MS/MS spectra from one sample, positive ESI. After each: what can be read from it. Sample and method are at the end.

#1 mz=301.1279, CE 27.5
85.0290, 100 [C4H5O2+];
301.1262, 86 [C14H21O7+ (precursor)];
121.0651, 84 [C8H9O+ loss of C6H12O6];
187.0755, 62 [C12H11O2+ loss of C2H10O5];
145.0498, 26 [C6H9O4+ loss of C8H12O3];
159.0803, 26 [C11H11O+ loss of C3H10O6];
97.0290, 23 [C5H5O2+];
139.0390, 21;
205.0859, 21 [C12H13O3+ loss of C2H8O4];
69.0343, 20 [C4H5O+]
Result: Formula C14H20O7, ion [M+H]+. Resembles Salidroside (OCC1OC(OCCc2ccc(O)cc2)C(O)C(O)C1O) but not peak for peak; possibly an isomer.

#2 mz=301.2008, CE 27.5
95.0860, 100 [C7H11+];
113.0964, 96 [C7H13O+ loss of C9H16O4];
109.1015, 68 [C8H13+ loss of C8H16O5];
67.0550, 51 [C5H7+];
83.0862, 48 [C6H11+];
93.0704, 40 [C7H9+];
127.1118, 36 [C8H15O+ loss of C8H14O4];
55.0551, 34 [C4H7+];
81.0706, 32 [C6H9+];
79.0549, 24 [C6H7+]
Result: Tentative composition C16H29O5+.
Ranked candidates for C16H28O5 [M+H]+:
- CCCCCCC(O)C1CC=CC(O)C(O)CCC(=O)O1 (0.06)
- Berkeleylactone F, CC1OC(=O)C=CC(O)C(O)CCCCCCCCC1O (0.05)
- something else (0.89)

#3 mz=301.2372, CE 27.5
251.2005, 100 [C16H27O2+ loss of CH6O2];
95.0860, 81 [C7H11+];
81.0705, 62 [C6H9+];
67.0550, 46 [C5H7+];
109.1015, 39 [C8H13+ loss of C9H20O4];
93.0704, 37 [C7H9+];
69.0707, 34 [C5H9+];
121.1012, 31 [C9H13+ loss of C8H20O4];
233.1899, 31 [C16H25O+ loss of CH8O3];
55.0551, 30 [C4H7+]
Result: Ion C17H33O4+, likely [M+H]+ of C17H32O4; structure open.
Ranked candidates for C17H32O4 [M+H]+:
- methyl 16-hydroxy-9-oxohexadecanoate, COC(=O)CCCCCCCC(=O)CCCCCCCO (0.49)
- methyl 16-hydroxy-8-oxohexadecanoate, COC(=O)CCCCCCC(=O)CCCCCCCCO (0.05)
- something else (0.46)

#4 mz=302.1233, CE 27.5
158.1176, 100 [C8H16NO2+ loss of C5H4O5];
182.0814, 88 [C9H12NO3+ loss of C4H8O4];
85.0290, 82 [C4H5O2+];
70.0659, 78 [C4H8N+];
128.0707, 63 [C6H10NO2+ loss of C7H10O5];
140.0707, 63 [C7H10NO2+ loss of C6H10O5];
112.0760, 50 [C6H10NO+ loss of C7H10O6];
97.0289, 43 [C5H5O2+];
206.0810, 36 [C11H12NO3+ loss of C2H8O4];
72.0816, 29 [C4H10N+]
Result: Ion formula C13H20NO7+; adduct and structure open.

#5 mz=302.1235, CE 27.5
122.0603, 100 [C7H8NO+ loss of C6H12O6];
67.0550, 29 [C5H7+];
94.0657, 29 [C6H8N+];
140.0707, 21 [C7H10NO2+ loss of C6H10O5];
70.0659, 14 [C4H8N+];
112.0760, 8 [C6H10NO+ loss of C7H10O6];
85.0290, 6 [C4H5O2+];
130.1230, 5 [C7H16NO+ loss of C6H4O6];
158.0809, 5 [C7H12NO3+ loss of C6H8O4];
69.0343, 5 [C4H5O+]
Result: Ion formula C13H20NO7+; adduct and structure open.

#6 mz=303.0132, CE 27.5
303.0132, 100 [C14H7O8+ (precursor)];
257.0078, 22;
275.0183, 18 [C13H7O7+ loss of CO];
285.0026, 16;
162.0548, 14;
201.0180, 13;
229.0130, 10;
247.0235, 9 [C12H7O6+ loss of C2O2];
173.0232, 6;
259.0235, 3 [C13H7O6+ loss of CO2]
Result: Ellagic acid, C14H6O8, [M+H]+, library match (level 2). SMILES O=c1oc2c(O)c(O)cc3c(=O)oc4c(O)c(O)cc1c4c23.

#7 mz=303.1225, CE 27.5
103.0546, 100 [C8H7+];
149.0597, 90 [C9H9O2+ loss of C8H10O3];
161.0597, 88 [C10H9O2+ loss of C7H10O3];
285.1118, 70 [C17H17O4+ loss of H2O];
131.0492, 70 [C9H7O+ loss of C8H12O4];
137.0597, 69 [C8H9O2+ loss of C9H10O3];
153.0183, 53 [C7H5O4+ loss of C10H14O];
229.0498, 47 [C13H9O4+ loss of C4H10O];
273.1118, 40 [C16H17O4+ loss of CH2O];
137.0235, 37 [C7H5O3+ loss of C10H14O2]
Result: Ion formula C17H19O5+; adduct and structure open.

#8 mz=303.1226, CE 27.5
103.0547, 100 [C8H7+];
149.0598, 87 [C9H9O2+ loss of C8H10O3];
161.0598, 83 [C10H9O2+ loss of C7H10O3];
285.1121, 68 [C17H17O4+ loss of H2O];
137.0598, 64 [C8H9O2+ loss of C9H10O3];
131.0493, 59 [C9H7O+ loss of C8H12O4];
273.1121, 40 [C16H17O4+ loss of CH2O];
121.0651, 31 [C8H9O+ loss of C9H10O4];
163.0754, 30 [C10H11O2+ loss of C7H8O3];
143.0493, 27 [C10H7O+ loss of C7H12O4]
Result: Ion formula C17H19O5+; adduct and structure open.

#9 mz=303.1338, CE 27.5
162.0549, 100 [C9H8NO2+ loss of C7H11NO2];
142.0862, 16 [C7H12NO2+ loss of C9H7NO2];
257.0078, 15;
120.0446, 14 [C7H6NO+ loss of C9H13NO3];
275.0183, 13;
285.0027, 11;
303.1329, 10 [C16H19N2O4+ (precursor)];
201.0181, 9;
140.0705, 7 [C7H10NO2+ loss of C9H9NO2];
261.1231, 7 [C14H17N2O3+ loss of C2H2O]
Result: Ion formula C16H19N2O4+; adduct and structure open.

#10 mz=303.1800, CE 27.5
115.0756, 100 [C6H11O2+ loss of C9H16O4];
69.0706, 83 [C5H9+];
55.0550, 29 [C4H7+];
189.1120, 25 [C9H17O4+ loss of C6H10O2];
97.1015, 25 [C7H13+];
125.0963, 21 [C8H13O+ loss of C7H14O5];
143.0702, 20 [C7H11O3+ loss of C8H16O3];
83.0860, 20 [C6H11+];
97.0653, 20 [C6H9O+];
161.0810, 14 [C7H13O4+ loss of C8H14O2]
Result: Ion formula C15H27O6+; adduct and structure open.

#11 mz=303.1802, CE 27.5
111.0444, 100 [C6H7O2+ loss of C9H20O4];
101.0602, 77 [C5H9O2+];
139.1117, 66 [C9H15O+ loss of C6H12O5];
55.0551, 61 [C4H7+];
69.0707, 54 [C5H9+];
157.1225, 47 [C9H17O2+ loss of C6H10O4];
129.0548, 47 [C6H9O3+ loss of C9H18O3];
83.0499, 44 [C5H7O+];
121.1015, 41 [C9H13+ loss of C6H14O6];
67.0550, 40 [C5H7+]
Result: Ion formula C15H27O6+; adduct and structure open.

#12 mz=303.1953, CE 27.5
217.1222, 100 [C14H17O2+ loss of C5H10O];
303.1953, 45 [C19H27O3+ (precursor)];
109.0651, 9 [C7H9O+ loss of C12H18O2];
199.1117, 8 [C14H15O+ loss of C5H12O2];
175.0753, 7 [C11H11O2+ loss of C8H16O];
129.0700, 7 [C10H9+ loss of C9H18O3];
202.0986, 6;
218.1256, 5;
171.1166, 5 [C13H15+ loss of C6H12O3];
156.0933, 5
Result: Ion formula C19H27O3+; adduct and structure open.

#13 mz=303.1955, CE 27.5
217.1223, 100 [C14H17O2+ loss of C5H10O];
303.1953, 37 [C19H27O3+ (precursor)];
109.0652, 11 [C7H9O+ loss of C12H18O2];
129.0701, 8 [C10H9+ loss of C9H18O3];
175.0754, 6 [C11H11O2+ loss of C8H16O];
199.1118, 6 [C14H15O+ loss of C5H12O2];
202.0987, 5;
218.1259, 5;
157.0648, 5 [C11H9O+ loss of C8H18O2];
156.0935, 5
Result: Ion formula C19H27O3+; adduct and structure open.

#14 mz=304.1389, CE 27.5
107.0495, 100 [C7H7O+ loss of C6H15NO6];
168.0737, 18;
230.0524, 17;
153.0182, 16 [C7H5O4+ loss of C6H17NO3];
154.0217, 13;
167.0705, 12 [C9H11O3+ loss of C4H11NO4];
137.0235, 11 [C7H5O3+ loss of C6H17NO4];
86.0605, 10;
123.0442, 9 [C7H7O2+ loss of C6H15NO5];
202.0579, 9
Result: Ion formula C13H22NO7+; adduct and structure open.
Ranked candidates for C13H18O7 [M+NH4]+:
- Salicin, OCc1ccccc1OC1OC(CO)C(O)C(O)C1O (0.18)
- Gastrodin, OCc1ccc(OC2OC(CO)C(O)C(O)C2O)cc1 (0.04)
- something else (0.78)

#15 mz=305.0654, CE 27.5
151.0390, 100 [C8H7O3+ loss of C7H6O4];
127.0391, 67 [C6H7O3+ loss of C9H6O4];
139.0389, 61 [C7H7O3+ loss of C8H6O4];
155.0338, 38 [C7H7O4+ loss of C8H6O3];
109.0287, 34 [C6H5O2+ loss of C9H8O5];
123.0443, 31 [C7H7O2+ loss of C8H6O5];
179.0339, 18 [C9H7O4+ loss of C6H6O3];
287.0549, 17 [C15H11O6+ loss of H2O];
201.0910, 16;
288.1227, 12
Result: Ion formula C15H13O7+; adduct and structure open.

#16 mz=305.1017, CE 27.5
153.0545, 100 [C8H9O3+ loss of C8H8O3];
123.0442, 42 [C7H7O2+ loss of C9H10O4];
147.0439, 26 [C9H7O2+ loss of C7H10O4];
165.0546, 18 [C9H9O3+ loss of C7H8O3];
119.0493, 9 [C8H7O+ loss of C8H10O5];
95.0496, 8 [C6H7O+];
151.0390, 7 [C8H7O3+ loss of C8H10O3];
127.0391, 7 [C6H7O3+ loss of C10H10O3];
141.0544, 6 [C7H9O3+ loss of C9H8O3];
67.0550, 6 [C5H7+]
Result: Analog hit: 3`,4,4`,5,7-Pentahydroxyflavan | Oc1cc(O)c2c(c1)OC(c1ccc(O)c(O)c1)CC2O | [M+H]+ | delta +14.0157 | +CH2. Ion C16H17O6+, neutral C16H16O6. Probably one more CH2 (methylated form or homolog); the site is not known. The formula is firmer than the structure.

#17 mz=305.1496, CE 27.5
136.0758, 100 [C8H10NO+ loss of C8H11NO3];
164.0707, 71 [C9H10NO2+ loss of C7H11NO2];
152.0707, 18 [C8H10NO2+ loss of C8H11NO2];
182.0814, 12 [C9H12NO3+ loss of C7H9NO];
124.0758, 9 [C7H10NO+ loss of C9H11NO3];
91.0548, 4 [C7H7+];
93.0705, 4;
122.0603, 3;
170.0815, 3;
287.1397, 3
Result: Ion formula C16H21N2O4+; adduct and structure open.

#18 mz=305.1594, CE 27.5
125.0963, 100 [C8H13O+ loss of C6H12O6];
143.1067, 96 [C8H15O2+ loss of C6H10O5];
74.0608, 90;
95.0497, 82 [C6H7O+];
167.1067, 66 [C10H15O2+ loss of C4H10O5];
107.0858, 45 [C8H11+ loss of C6H14O7];
116.0708, 40;
85.0290, 38 [C4H5O2+];
144.0653, 34;
71.0498, 34 [C4H7O+]
Result: Ion formula C14H25O7+; adduct and structure open.

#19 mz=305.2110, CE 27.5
169.0859, 100 [C9H13O3+ loss of C10H16];
81.0705, 63 [C6H9+];
95.0863, 43 [C7H11+];
93.0705, 23 [C7H9+];
67.0551, 23 [C5H7+];
91.0548, 21 [C7H7+];
107.0860, 18 [C8H11+ loss of C11H18O3];
109.1015, 18 [C8H13+ loss of C11H16O3];
137.0601, 17 [C8H9O2+ loss of C11H20O];
79.0548, 16 [C6H7+]
Result: Ion formula C19H29O3+; adduct and structure open.

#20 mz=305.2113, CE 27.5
169.0861, 100 [C9H13O3+ loss of C10H16];
81.0706, 57 [C6H9+];
95.0861, 22 [C7H11+];
67.0550, 20 [C5H7+];
137.1328, 16 [C10H17+ loss of C9H12O3];
107.0862, 15 [C8H11+ loss of C11H18O3];
93.0705, 15 [C7H9+];
91.0549, 11 [C7H7+];
79.0550, 11 [C6H7+];
235.1328, 10 [C14H19O3+ loss of C5H10]
Result: Ion formula C19H29O3+; adduct and structure open.

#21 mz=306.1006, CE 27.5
144.0479, 100 [C6H10NOS+ loss of C6H10O5];
126.0374, 28 [C6H8NS+ loss of C6H12O6];
85.0291, 14 [C4H5O2+];
306.1006, 10 [C12H20NO6S+ (precursor)];
84.0815, 9 [C5H10N+];
243.1704, 6;
69.0343, 6 [C4H5O+];
215.1392, 4;
97.0290, 4;
99.0269, 4
Result: Ion C12H20NO6S+, likely [M+H]+ of C12H19NO6S; structure open.
Ranked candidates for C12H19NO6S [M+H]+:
- Cc1ncsc1CCOC1OC(CO)C(O)C(O)C1O (in silico) (0.21)
- Cc1csc(CCOC2OC(CO)C(O)C(O)C2O)n1 (0.03)
- something else (0.76)

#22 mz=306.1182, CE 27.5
74.0608, 100 [C3H8NO+];
116.0709, 33 [C5H10NO2+ loss of C7H10O6];
144.0655, 24 [C6H10NO3+ loss of C6H10O5];
120.0658, 18 [C4H10NO3+ loss of C8H10O5];
56.0504, 9 [C3H6N+];
162.0762, 8 [C6H12NO4+ loss of C6H8O4];
98.0606, 8 [C5H8NO+];
288.1075, 8 [C12H18NO7+ loss of H2O];
102.0554, 7 [C4H8NO2+];
139.0392, 6 [C7H7O3+ loss of C5H13NO5]
Result: Ion formula C12H20NO8+; adduct and structure open.

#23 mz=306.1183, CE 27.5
74.0608, 100 [C3H8NO+];
116.0709, 34 [C5H10NO2+ loss of C7H10O6];
120.0658, 30 [C4H10NO3+ loss of C8H10O5];
144.0656, 28 [C6H10NO3+ loss of C6H10O5];
162.0762, 14 [C6H12NO4+ loss of C6H8O4];
102.0555, 11 [C4H8NO2+];
56.0503, 10 [C3H6N+];
98.0606, 9 [C5H8NO+];
85.0291, 7 [C4H5O2+];
288.1071, 6 [C12H18NO7+ loss of H2O]
Result: Ion formula C12H20NO8+; adduct and structure open.

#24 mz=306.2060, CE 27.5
306.2060, 100 [C18H28NO3+ (precursor)];
154.0497, 62 [C7H8NO3+ loss of C11H20];
168.0655, 21 [C8H10NO3+ loss of C10H18];
69.0706, 18;
136.0392, 16 [C7H6NO2+ loss of C11H22O];
123.0316, 14 [C6H5NO2+•];
162.0549, 13 [C9H8NO2+ loss of C9H20O];
196.0967, 12 [C10H14NO3+ loss of C8H14];
150.0549, 9 [C8H8NO2+ loss of C10H20O];
222.1123, 8 [C12H16NO3+ loss of C6H12]
Result: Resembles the [M+H]+ spectrum of 2-hydroxy-6,6a,8,10-tetramethyl-6,7,8,9,10,10a-hexahydroisochromeno[4,3-c]pyridin-1-one (CC1CC(C)C2c3c(ccn(O)c3=O)OC(C)C2(C)C1, m/z 278.1751); the precursor differs by +C2H4. Likely C18H27NO3, observed as [M+H]+. The formula is firmer than the structure.

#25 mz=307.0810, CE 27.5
139.0390, 100 [C7H7O3+ loss of C8H8O4];
163.0390, 10 [C9H7O3+ loss of C6H8O4];
181.0495, 5 [C9H9O4+ from *C1Oc2cc(O)cc(O)c2CC1O];
151.0391, 3 [C8H7O3+ loss of C7H8O4];
135.0440, 3 [C8H7O2+ loss of C7H8O5];
177.0547, 3 [C10H9O3+ loss of C5H6O4];
195.0652, 3 [C10H11O4+ loss of C5H4O3];
140.0423, 3;
159.0444, 2 [C10H7O2+ loss of C5H8O5]
Result: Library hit: Epigallocatechin; C15H14O7; [M+H]+; Oc1cc(O)c2c(c1)OC(c1cc(O)c(O)c(O)c1)C(O)C2.

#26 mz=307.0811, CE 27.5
139.0389, 100 [C7H7O3+ loss of C8H8O4];
111.0444, 6 [C6H7O2+ loss of C9H8O5];
137.0235, 6 [C7H5O3+ loss of C8H10O4];
289.0703, 5 [C15H13O6+ loss of H2O];
151.0388, 4;
135.0441, 3;
163.0390, 3;
140.0422, 3;
123.0442, 2
Result: Ion C15H15O7+, likely [M+H]+ of C15H14O7; structure open.
Ranked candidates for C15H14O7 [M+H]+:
- 2-(3,4-dihydroxyphenyl)-2,4-dihydrochromene-3,3,5,7-tetrol, Oc1cc(O)c2c(c1)OC(c1ccc(O)c(O)c1)C(O)(O)C2 (0.07)
- Epigallocatechin, Oc1cc(O)c2c(c1)OC(c1cc(O)c(O)c(O)c1)C(O)C2 (0.06)
- something else (0.87)

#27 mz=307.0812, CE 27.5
139.0390, 100 [C7H7O3+ loss of C8H8O4];
163.0392, 10 [C9H7O3+ loss of C6H8O4];
130.0653, 5;
158.0602, 5;
181.0496, 5 [C9H9O4+ loss of C6H6O3];
191.0702, 4;
81.0342, 4;
111.0445, 4 [C6H7O2+ loss of C9H8O5];
151.0390, 4 [C8H7O3+ loss of C7H8O4];
177.0549, 4 [C10H9O3+ loss of C5H6O4]
Result: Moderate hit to Epigallocatechin, O1c2cc(O)cc(O)c2CC(O)C1c1cc(O)c(O)c(O)c1; C15H14O7 as [M+H]+. The formula is firmer than the structure.

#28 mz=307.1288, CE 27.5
307.1288, 100 [C15H19N2O5+ (precursor)];
289.1184, 16 [C15H17N2O4+ loss of H2O];
178.0863, 15 [C10H12NO2+ loss of C5H7NO3];
265.1186, 13 [C13H17N2O4+ loss of C2H2O];
247.1079, 11 [C13H15N2O3+ loss of C2H4O2];
202.0865, 5 [C12H12NO2+ loss of C3H7NO3];
229.0979, 5 [C13H13N2O2+ loss of C2H6O3];
219.1129, 5 [C12H15N2O2+ loss of C3H4O3];
230.0818, 4 [C13H12NO3+ loss of C2H7NO2];
201.1031, 4 [C12H13N2O+ loss of C3H6O4]
Result: Ion formula C15H19N2O5+; adduct and structure open.

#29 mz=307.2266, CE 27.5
81.0705, 100 [C6H9+];
97.0653, 97 [C6H9O+];
275.2007, 94 [C18H27O2+ loss of CH4O];
79.0549, 82 [C6H7+];
67.0550, 77 [C5H7+];
105.0703, 72 [C8H9+];
93.0704, 70 [C7H9+];
107.0859, 62 [C8H11+];
55.0187, 58 [C3H3O+];
91.0547, 53 [C7H7+]
Result: Ion formula C19H31O3+; adduct and structure open.
Ranked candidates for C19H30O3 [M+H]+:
- CCC=CCC1C(=O)C=CC1CCCCCCCC(=O)OC (0.10)
- something else (0.90)

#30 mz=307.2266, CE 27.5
81.0706, 100 [C6H9+];
67.0550, 76 [C5H7+];
79.0549, 69 [C6H7+];
91.0548, 58 [C7H7+];
95.0860, 57 [C7H11+];
105.0703, 52 [C8H9+];
123.0807, 51 [C8H11O+ loss of C11H20O2];
93.0704, 49 [C7H9+];
307.2269, 38 [C19H31O3+ (precursor)];
55.0551, 33 [C4H7+]
Result: Ion formula C19H31O3+; adduct and structure open.

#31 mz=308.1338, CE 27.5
111.0444, 100 [C6H7O2+ loss of C6H15NO6];
146.0601, 40;
83.0498, 26 [C5H7O+];
139.0390, 17 [C7H7O3+ loss of C5H15NO5];
140.0424, 16;
85.0290, 12 [C4H5O2+];
55.0551, 7 [C4H7+];
69.0343, 7 [C4H5O+];
109.0288, 7 [C6H5O2+ loss of C6H17NO6];
100.0760, 6
Result: Ion formula C12H22NO8+; adduct and structure open. Likely class: Organooxygen compounds.

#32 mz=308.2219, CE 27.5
137.0597, 100 [C8H9O2+ loss of C10H21NO];
122.0364, 7;
81.0705, 3 [C6H9+];
291.2310, 3;
138.0630, 3;
94.0417, 2;
184.1693, 2 [C11H22NO+ loss of C7H8O2]
Result: C18H29NO3, seen as [M+H]+. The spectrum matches Dihydrocapsaicin, COc1cc(CNC(=O)CCCCCCC(C)C)ccc1O (MSI level 2). The spectrum does not separate it from n-vanillyldecanamide (CCCCCCCCCC(=O)NCc1ccc(O)c(OC)c1). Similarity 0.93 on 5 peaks.

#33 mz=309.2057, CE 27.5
113.0601, 100 [C6H9O2+ loss of C12H20O2];
291.1953, 31 [C18H27O3+ loss of H2O];
57.0344, 31 [C3H5O+];
85.0654, 30 [C5H9O+];
95.0497, 29 [C6H7O+];
109.0652, 26 [C7H9O+];
135.0805, 23 [C9H11O+ loss of C9H18O3];
67.0551, 19 [C5H7+];
138.0632, 16;
139.0652, 16
Result: Ion formula C18H29O4+; adduct and structure open.
Ranked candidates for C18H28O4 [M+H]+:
- 9-L1-PhytoP (LMFA02030005), CCC1=C(C=CC(O)CCCCCCCC(=O)O)CCC1=O (0.11)
- something else (0.89)

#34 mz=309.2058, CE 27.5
113.0600, 100 [C6H9O2+ loss of C12H20O2];
109.0651, 42 [C7H9O+];
291.1951, 42 [C18H27O3+ loss of H2O];
57.0344, 38 [C3H5O+];
85.0654, 36 [C5H9O+];
95.0497, 35 [C6H7O+];
135.0804, 34 [C9H11O+ loss of C9H18O3];
67.0550, 26 [C5H7+];
91.0548, 13 [C7H7+];
81.0706, 12 [C6H9+]
Result: Ion formula C18H29O4+; adduct and structure open.

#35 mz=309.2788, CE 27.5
81.0706, 100 [C6H9+];
95.0861, 91 [C7H11+];
69.0707, 57 [C5H9+];
109.1016, 54 [C8H13+];
67.0551, 47 [C5H7+];
97.1017, 41 [C7H13+];
93.0705, 40 [C7H9+];
55.0551, 37 [C4H7+];
83.0862, 30 [C6H11+];
57.0708, 28 [C4H9+]
Result: Ion formula C20H37O2+; adduct and structure open. Likely class: Fatty Acyls.

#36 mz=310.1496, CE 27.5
131.0704, 100 [C6H11O3+ loss of C6H13NO5];
113.0600, 60 [C6H9O2+ loss of C6H15NO6];
85.0289, 41 [C4H5O2+];
95.0498, 16 [C6H7O+];
145.0498, 15 [C6H9O4+ loss of C6H15NO4];
97.0288, 13 [C5H5O2+];
71.0500, 12 [C4H7O+];
69.0343, 10 [C4H5O+];
67.0550, 10 [C5H7+];
127.0391, 9 [C6H7O3+ loss of C6H17NO5]
Result: Ion C12H24NO8+, likely [M+NH4]+ of C12H20O8; structure open.

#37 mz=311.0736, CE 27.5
311.0735, 100 [C12H16NaO8+ (precursor)];
149.0210, 28 [C6H6NaO3+ loss of C6H10O5];
185.0421, 8 [C6H10NaO5+ loss of C6H6O3];
110.0606, 1;
136.0751, 1;
148.1195, 1;
201.7902, 1
Result: Ion C12H16NaO8+, likely [M+Na]+ of C12H16O8; structure open.
Ranked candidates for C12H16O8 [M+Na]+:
- Glucosylisomaltol, CC(=O)c1occc1OC1OC(CO)C(O)C(O)C1O (0.10)
- Cc1occc(=O)c1OC1OC(CO)C(O)C(O)C1O (0.09)
- something else (0.81)

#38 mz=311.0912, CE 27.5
311.0911, 100 [C18H15O5+ (precursor)];
281.0807, 30 [C17H13O4+ loss of CH2O];
179.0338, 23 [C9H7O4+ loss of C9H8O];
121.0286, 13 [C7H5O2+ loss of C11H10O3];
149.0234, 11 [C8H5O3+ loss of C10H10O2];
135.0440, 8 [C8H7O2+ loss of C10H8O3];
133.0648, 7 [C9H9O+ loss of C9H6O4];
197.0444, 7 [C9H9O5+ loss of C9H6];
238.0624, 5 [C15H10O3+•];
81.0341, 5 [C5H5O+]
Result: Ion C18H15O5+, likely [M+H]+ of C18H14O5; structure open.

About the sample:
Organism listed for the study: Callistemon rigidus
MS platform: Q Exactive
Project: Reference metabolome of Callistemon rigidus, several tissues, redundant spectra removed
